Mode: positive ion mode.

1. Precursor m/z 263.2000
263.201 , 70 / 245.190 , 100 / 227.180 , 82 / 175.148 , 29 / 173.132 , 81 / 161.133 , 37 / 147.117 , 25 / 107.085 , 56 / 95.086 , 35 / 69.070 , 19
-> Composition C17H27O2+; not identified further. (p = 1.00). Retention 6.1 min.

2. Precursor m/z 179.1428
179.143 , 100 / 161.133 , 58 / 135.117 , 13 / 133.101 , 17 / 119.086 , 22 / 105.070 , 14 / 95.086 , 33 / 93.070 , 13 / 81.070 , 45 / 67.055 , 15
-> Fragments: 161.133 C12H17+, 119.086 C9H11+, 95.086 C7H11+, 81.070 C6H9+. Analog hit: 12-Hydroxy lauric acid | O=C(O)CCCCCCCCCCCO | [M+H-2H2O]+ | delta -2.0157 | -H2. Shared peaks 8, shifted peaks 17. That gives C12H19O+. The link is tentative. Retention 6.2 min.

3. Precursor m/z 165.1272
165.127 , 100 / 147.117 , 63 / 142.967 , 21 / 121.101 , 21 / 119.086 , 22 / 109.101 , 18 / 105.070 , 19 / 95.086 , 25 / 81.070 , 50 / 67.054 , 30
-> Composition C11H17O+; not identified further. Likely class: Organooxygen compounds. (p = 1.00). Retention 6.2 min.

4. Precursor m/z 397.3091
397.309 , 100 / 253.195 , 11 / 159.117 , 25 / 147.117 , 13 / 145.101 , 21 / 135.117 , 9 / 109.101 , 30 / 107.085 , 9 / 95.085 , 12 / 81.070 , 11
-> Composition C27H41O2+; not identified further. Likely class: Steroids and steroid derivatives. (p = 0.93). Retention 6.3 min.

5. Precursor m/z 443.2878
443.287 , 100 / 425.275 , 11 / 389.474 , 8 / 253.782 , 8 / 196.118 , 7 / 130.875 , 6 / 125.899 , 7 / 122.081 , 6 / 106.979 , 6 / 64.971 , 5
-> No annotation. Retention 6.1 min.

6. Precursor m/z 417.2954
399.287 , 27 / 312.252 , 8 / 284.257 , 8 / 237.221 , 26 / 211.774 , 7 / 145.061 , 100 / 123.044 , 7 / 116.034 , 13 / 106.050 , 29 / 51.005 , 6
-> Fragment formulas: 399.287 C21H39N2O5+, 237.221 C16H29O+, 145.061 C5H9N2O3+, 106.050 C3H8NO3+. Ion C21H41N2O6+, likely [M+H]+ of C21H40N2O6; structure open. Likely class: Carboxylic acids and derivatives. (p = 0.93). Retention 6.0 min.
Candidates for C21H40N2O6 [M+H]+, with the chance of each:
14% CCCCCCCCCCCCCC(O)CC(=O)NCC(=O)NC(CO)C(=O)O (in silico)
6% CC(C)CCCCCCCCCCC(O)CC(=O)NCC(=O)NC(CO)C(=O)O (in silico)
80% other

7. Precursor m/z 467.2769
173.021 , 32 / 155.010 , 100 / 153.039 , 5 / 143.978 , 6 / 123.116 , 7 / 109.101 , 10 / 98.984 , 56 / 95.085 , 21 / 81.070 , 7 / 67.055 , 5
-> Composition C22H44O8P+; not identified further. Likely class: Glycerophospholipids. (p = 0.99). Retention 6.1 min.

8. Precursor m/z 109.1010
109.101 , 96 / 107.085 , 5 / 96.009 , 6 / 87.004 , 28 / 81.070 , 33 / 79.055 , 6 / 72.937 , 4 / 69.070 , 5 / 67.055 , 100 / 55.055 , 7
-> Assigned ions: 81.070 C6H9+, 79.055 C6H7+, 67.055 C5H7+, 55.055 C4H7+. Composition C8H13+; not identified further. (p = 1.00). Retention 6.1 min.

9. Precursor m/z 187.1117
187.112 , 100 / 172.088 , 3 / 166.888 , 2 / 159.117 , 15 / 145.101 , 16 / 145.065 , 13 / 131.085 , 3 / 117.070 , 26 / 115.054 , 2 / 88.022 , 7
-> Composition C13H15O+; not identified further. (p = 0.99). Retention 6.1 min.

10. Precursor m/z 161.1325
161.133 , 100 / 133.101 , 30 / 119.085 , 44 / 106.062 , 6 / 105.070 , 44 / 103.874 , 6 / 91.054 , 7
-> Composition C12H17+; not identified further. (p = 1.00). Retention 6.9 min.

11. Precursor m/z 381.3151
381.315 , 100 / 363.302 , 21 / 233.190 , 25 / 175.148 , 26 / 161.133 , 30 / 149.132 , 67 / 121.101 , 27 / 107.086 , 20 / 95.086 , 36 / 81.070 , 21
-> Composition C27H41O+; not identified further. (p = 0.99). Retention 6.2 min.

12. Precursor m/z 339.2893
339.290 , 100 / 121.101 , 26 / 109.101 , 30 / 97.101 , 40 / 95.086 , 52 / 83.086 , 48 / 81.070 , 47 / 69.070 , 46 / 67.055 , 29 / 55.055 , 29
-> Ion C21H39O3+, likely [M+H-H2O]+ of C21H40O4; structure open. Likely class: Glycerolipids. (p = 0.98). Retention 6.5 min.

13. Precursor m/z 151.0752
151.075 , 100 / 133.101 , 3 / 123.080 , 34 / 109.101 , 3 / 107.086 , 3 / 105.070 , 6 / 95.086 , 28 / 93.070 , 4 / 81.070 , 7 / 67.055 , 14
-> Composition C9H11O2+; not identified further. (p = 1.00). Retention 6.5 min.

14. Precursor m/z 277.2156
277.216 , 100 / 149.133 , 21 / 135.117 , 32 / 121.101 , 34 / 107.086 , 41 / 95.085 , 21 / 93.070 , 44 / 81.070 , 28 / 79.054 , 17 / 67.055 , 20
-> Peaks explained: 121.101 C9H13+, 107.086 C8H11+, 93.070 C7H9+. [M+H-H2O]+ of FA 18:3;O, C18H30O3; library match, given at the level the spectrum supports. Retention 6.4 min.

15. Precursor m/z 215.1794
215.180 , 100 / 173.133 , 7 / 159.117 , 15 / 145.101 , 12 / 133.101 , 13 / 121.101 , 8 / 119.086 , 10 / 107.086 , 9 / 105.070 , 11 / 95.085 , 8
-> Composition C16H23+; not identified further. (p = 1.00). Retention 6.7 min.

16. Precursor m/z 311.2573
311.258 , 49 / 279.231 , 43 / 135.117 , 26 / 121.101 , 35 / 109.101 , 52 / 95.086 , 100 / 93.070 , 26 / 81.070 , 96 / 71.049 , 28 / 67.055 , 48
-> Assigned ions: 109.101 C8H13+, 95.086 C7H11+, 81.070 C6H9+, 67.055 C5H7+. Composition C19H35O3+; not identified further. (p = 1.00). Retention 6.2 min.

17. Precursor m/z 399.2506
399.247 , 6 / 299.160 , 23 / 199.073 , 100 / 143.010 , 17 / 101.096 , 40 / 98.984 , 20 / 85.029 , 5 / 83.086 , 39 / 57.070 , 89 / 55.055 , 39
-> Fragments: 199.073 C6H16O5P+, 101.096 C6H13O+, 57.070 C4H9+. [M+H]+ of C18H39O7P: Tri(butoxyethyl)phosphate, CCCCOCCOP(=O)(OCCOCCCC)OCCOCCCC. Likely class: Organic phosphoric acids and derivatives. (p = 0.97). Retention 6.5 min.
Candidates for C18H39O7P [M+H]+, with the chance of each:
97% Tri(butoxyethyl)phosphate, CCCCOCCOP(=O)(OCCOCCCC)OCCOCCCC
3% other

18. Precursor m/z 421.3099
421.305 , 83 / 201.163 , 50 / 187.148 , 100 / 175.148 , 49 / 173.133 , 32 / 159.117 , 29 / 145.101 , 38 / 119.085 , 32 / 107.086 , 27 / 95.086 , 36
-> No annotation. Retention 6.4 min.

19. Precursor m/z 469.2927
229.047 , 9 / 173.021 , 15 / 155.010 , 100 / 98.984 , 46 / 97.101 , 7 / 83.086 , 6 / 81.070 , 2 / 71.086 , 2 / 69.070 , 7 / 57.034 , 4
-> [M+H]+ of LPG O-16:1, C22H45O8P. (p = 0.92). Retention 6.6 min.

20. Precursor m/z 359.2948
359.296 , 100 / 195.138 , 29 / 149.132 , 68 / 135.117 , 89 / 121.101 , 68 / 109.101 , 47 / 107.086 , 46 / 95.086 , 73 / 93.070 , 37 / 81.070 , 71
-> Level 2: Lithocholic acid | C24H40O3 | [M+H-H2O]+ | CC(CCC(=O)O)C1CCC2C3CCC4CC(O)CCC4(C)C3CCC12C. (Lipids and lipid-like molecules > Steroids and steroid derivatives). Retention 6.7 min.

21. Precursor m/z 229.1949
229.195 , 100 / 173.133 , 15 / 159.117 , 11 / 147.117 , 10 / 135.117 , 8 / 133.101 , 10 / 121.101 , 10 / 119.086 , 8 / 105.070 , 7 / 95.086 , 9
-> Composition C17H25+; not identified further. (p = 0.99). Retention 6.7 min.

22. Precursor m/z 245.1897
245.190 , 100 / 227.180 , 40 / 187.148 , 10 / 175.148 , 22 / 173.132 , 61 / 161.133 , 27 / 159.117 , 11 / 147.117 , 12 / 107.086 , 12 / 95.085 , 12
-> Composition C17H25O+; not identified further. (p = 0.99). Retention 6.1 min.

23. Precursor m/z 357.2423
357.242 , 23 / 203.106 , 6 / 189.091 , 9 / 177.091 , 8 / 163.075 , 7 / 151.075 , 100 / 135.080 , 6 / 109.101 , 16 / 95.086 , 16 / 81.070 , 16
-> Composition C23H33O3+; not identified further. (p = 0.99). Retention 6.5 min.
Candidates, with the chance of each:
33% CC(=CCCC1(C)CCc2cc(O)c(C)c(C)c2O1)CCCC(C)C(=O)O as [M+H-H2O]+
6% COc1cc(C)c2c(c1)CCC(C)(CCC=C(C)CCC=C(C)C=O)O2 as [M+H]+ (in silico)
61% other

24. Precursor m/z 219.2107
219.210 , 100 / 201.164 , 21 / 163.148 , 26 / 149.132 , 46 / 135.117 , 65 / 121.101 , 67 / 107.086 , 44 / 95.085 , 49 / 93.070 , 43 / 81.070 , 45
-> Main product ions: 135.117 C10H15+, 121.101 C9H13+. Composition C16H27+; not identified further. (p = 1.00). Retention 6.2 min.

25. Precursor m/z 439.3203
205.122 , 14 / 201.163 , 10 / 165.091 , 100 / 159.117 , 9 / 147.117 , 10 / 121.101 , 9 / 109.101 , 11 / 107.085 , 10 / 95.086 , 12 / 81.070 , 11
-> Main product ions: 205.122 C13H17O2+, 165.091 C10H13O2+. Composition C29H43O3+; not identified further. Likely class: Prenol lipids. (p = 1.00). Retention 6.6 min.

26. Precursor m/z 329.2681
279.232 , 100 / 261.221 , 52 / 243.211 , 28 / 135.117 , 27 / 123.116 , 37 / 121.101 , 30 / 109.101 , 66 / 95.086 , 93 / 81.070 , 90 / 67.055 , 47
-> Assigned ions: 279.232 C18H31O2+, 109.101 C8H13+, 95.086 C7H11+, 81.070 C6H9+. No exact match. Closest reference: FA 18:1;O methyl ester ([M+H-H2O]+ 295.2632), shifted by +34.0055 (+H2O2). (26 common, 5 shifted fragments) Ion formula C19H37O4+. The link is tentative. Retention 6.2 min.

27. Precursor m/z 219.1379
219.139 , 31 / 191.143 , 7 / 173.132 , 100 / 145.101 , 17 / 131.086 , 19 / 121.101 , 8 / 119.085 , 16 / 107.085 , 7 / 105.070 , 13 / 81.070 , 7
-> Fragments: 173.132 C13H17+, 131.086 C10H11+. Composition C14H19O2+; not identified further. (p = 1.00). Retention 6.3 min.

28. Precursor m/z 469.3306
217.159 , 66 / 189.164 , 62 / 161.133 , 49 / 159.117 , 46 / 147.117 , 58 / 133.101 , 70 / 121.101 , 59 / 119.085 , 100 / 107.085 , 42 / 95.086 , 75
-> Composition C30H45O4+; not identified further. Likely class: Prenol lipids. (p = 1.00). Retention 6.4 min.

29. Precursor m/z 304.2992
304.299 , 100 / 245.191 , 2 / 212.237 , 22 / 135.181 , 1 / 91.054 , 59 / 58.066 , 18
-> [M]+ of C21H38N: Benzododecinium, CCCCCCCCCCCC[N+](C)(C)Cc1ccccc1, or an isomer much like it. Likely class: Benzene and substituted derivatives. (p = 0.97). Retention 6.2 min.
Candidates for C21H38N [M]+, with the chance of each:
97% Benzododecinium, CCCCCCCCCCCC[N+](C)(C)Cc1ccccc1
3% other

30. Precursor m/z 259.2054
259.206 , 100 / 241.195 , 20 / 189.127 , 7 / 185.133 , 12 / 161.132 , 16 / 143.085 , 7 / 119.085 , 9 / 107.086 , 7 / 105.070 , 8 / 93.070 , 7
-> Peaks explained: 241.195 C18H25+, 185.133 C14H17+, 161.132 C12H17+, 119.085 C9H11+. Composition C18H27O+; not identified further. (p = 1.00). Retention 6.6 min.

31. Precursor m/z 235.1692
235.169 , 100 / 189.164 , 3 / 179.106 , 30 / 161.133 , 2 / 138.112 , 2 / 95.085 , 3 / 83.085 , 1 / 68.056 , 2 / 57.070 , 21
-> Main product ions: 189.164 C14H21+, 179.106 C11H15O2+, 57.070 C4H9+. Composition C15H23O2+; not identified further. (p = 1.00). Retention 6.3 min.

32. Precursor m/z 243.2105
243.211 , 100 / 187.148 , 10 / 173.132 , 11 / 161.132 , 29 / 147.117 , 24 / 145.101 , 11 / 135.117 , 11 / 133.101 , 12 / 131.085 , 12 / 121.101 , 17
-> Assigned ions: 161.132 C12H17+, 147.117 C11H15+, 121.101 C9H13+. Composition C18H27+; not identified further. (p = 1.00). Retention 6.2 min.
Candidates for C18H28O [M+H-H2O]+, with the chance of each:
4% CCC=CCC=CCC=CC=CC(O)CC=CCC (in silico)
3% CCC=CCC=CC=CC(O)CC=CCC=CCC (in silico)
3% CCC=CCC=CCC=CCC=CC=CC(O)CC (in silico)
90% other

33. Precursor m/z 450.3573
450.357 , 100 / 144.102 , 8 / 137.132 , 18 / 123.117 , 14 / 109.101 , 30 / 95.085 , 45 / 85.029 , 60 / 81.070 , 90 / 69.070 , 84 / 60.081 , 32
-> Composition C27H48NO4+; not identified further. (p = 0.99). Retention 6.5 min.

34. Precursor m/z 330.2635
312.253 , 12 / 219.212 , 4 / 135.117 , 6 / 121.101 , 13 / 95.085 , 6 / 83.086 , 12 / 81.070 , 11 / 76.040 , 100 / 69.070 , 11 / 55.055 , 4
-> Putatively 3-hydroxyhexadecanoyl glycine (C18H35NO4, [M+H]+): CCCCCCCCCCCCCC(O)CC(=O)NCC(=O)O Chain isomers are possible. Class: Carboxylic acids and derivatives. Retention 6.5 min.

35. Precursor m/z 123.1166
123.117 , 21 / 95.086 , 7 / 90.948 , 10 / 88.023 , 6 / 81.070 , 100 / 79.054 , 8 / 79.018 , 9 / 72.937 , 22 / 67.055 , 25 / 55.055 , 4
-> Peaks explained: 95.086 C7H11+, 81.070 C6H9+, 79.054 C6H7+, 67.055 C5H7+. Composition C9H15+; not identified further. (p = 1.00). Retention 6.2 min.

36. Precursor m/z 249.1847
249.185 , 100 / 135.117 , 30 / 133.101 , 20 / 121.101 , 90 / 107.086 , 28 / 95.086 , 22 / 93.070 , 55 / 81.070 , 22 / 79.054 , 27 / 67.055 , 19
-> Composition C16H25O2+; not identified further. (p = 1.00). Retention 6.1 min.

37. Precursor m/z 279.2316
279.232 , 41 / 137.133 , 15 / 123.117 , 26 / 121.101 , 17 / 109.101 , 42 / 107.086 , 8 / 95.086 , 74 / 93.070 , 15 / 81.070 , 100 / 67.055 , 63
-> Assigned ions: 95.086 C7H11+, 81.070 C6H9+, 67.055 C5H7+. Composition C18H31O2+; not identified further. Likely class: Fatty Acyls. (p = 1.00). Retention 6.0 min.

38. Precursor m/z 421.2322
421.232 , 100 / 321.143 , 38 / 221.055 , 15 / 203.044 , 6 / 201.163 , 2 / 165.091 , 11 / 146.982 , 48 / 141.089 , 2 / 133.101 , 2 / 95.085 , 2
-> Fragment formulas: 321.143 C12H27NaO6P+, 221.055 C6H15NaO5P+, 146.982 C2H5NaO4P+. Ion C18H39NaO7P+, likely [M+Na]+ of C18H39O7P; structure open. Likely class: Organic phosphoric acids and derivatives. (p = 0.98). Retention 6.6 min.
Candidates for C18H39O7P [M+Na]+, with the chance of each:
17% Tri(butoxyethyl)phosphate, CCCCOCCOP(=O)(OCCOCCCC)OCCOCCCC
83% other

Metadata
Organism or sample type: Mus musculus
MS platform: Q Exactive
Sample: setting: normal light:dark cycle; latitude and longitude as deposited: 40.10 N, 107.25 W; time: day 48; material: feces; strain: C57BL/6N; social defeat: SHC; treatment: heat-killed Mycobacterium vaccae immunization (vs vehicle); method: C18 reverse phase, positive mode, Q Exactive
Title: ONR Primary - Stool
Tags: GNPS, stool, sleep, metabolomics
